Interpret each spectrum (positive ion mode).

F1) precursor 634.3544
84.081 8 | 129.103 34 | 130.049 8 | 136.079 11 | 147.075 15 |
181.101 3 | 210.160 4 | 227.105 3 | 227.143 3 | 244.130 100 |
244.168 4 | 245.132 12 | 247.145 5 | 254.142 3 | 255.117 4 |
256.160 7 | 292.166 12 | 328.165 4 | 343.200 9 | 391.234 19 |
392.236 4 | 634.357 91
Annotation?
Peaks explained: 147.075 C5H11N2O3+, 129.103 C6H13N2O+. Ion C30H48N7O8+, likely [M+H]+ of C30H47N7O8; structure open. Likely class: Carboxylic acids and derivatives. Eluted at 118 s.
Chance of each structure for C30H47N7O8 [M+H]+: CC(C)C(NC(=O)C(CCCCN)NC(=O)C(N)Cc1ccc(O)cc1)C(=O)N1CCCC1C(=O)NC(CCC(N)=O)C(=O)O (in silico): 21%; CC(C)C(NC(=O)C(Cc1ccc(O)cc1)NC(=O)C(N)CCCCN)C(=O)N1CCCC1C(=O)NC(CCC(N)=O)C(=O)O (in silico): 4%; not listed: 75%

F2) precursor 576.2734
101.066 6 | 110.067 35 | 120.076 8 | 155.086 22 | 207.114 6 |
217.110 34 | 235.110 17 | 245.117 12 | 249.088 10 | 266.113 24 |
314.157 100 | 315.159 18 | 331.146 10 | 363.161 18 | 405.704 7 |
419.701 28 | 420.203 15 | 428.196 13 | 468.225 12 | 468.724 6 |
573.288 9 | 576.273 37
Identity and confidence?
Not annotated. Eluted at 130 s.

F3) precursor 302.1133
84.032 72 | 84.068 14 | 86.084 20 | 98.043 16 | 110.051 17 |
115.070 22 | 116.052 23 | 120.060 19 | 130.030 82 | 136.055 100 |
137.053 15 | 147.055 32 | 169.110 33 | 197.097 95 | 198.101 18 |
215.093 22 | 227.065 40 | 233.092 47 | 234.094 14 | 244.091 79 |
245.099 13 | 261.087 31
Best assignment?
No annotation. Eluted at 137 s.

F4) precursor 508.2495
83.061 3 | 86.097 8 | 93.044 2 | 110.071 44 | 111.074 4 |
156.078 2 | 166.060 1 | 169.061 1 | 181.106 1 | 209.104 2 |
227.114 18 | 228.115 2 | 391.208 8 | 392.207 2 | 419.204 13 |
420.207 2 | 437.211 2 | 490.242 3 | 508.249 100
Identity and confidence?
Main product ions: 419.204 C19H27N6O5+, 391.208 C18H27N6O4+, 110.071 C5H8N3+, 86.097 C5H12N+. Ion C22H34N7O7+, likely [M+H]+ of C22H33N7O7; structure open. Likely class: Polypeptides. Eluted at 128 s.
Chance of each structure for C22H33N7O7 [M+H]+: CCC(C)C(NC(=O)CNC(=O)C1CCC(=O)N1)C(=O)NC(Cc1cnc[nH]1)C(=O)NC(C)C(=O)O (in silico): 21%; not listed: 79%

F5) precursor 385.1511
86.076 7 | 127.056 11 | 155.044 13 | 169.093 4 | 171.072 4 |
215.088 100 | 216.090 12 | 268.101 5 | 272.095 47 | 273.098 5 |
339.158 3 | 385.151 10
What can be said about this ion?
Main product ions: 268.101 C14H11FN5+, 127.056 C7H8FO+. Ion C17H18FN8O2+; neutral C17H17FN8O2, RDBE 13; structure open. Eluted at 143 s.

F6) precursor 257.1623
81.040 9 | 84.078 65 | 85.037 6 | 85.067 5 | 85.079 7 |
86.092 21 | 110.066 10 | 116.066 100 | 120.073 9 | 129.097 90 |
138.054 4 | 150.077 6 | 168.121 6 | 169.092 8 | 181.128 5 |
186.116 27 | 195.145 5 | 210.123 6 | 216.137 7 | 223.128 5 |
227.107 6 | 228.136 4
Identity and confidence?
Unknown. Eluted at 130 s.

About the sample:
Source given for the study: Escherichia coli
Instrument: maXis 4G
Run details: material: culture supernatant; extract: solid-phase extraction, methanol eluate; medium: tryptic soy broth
Study: AMG Bloom Attack
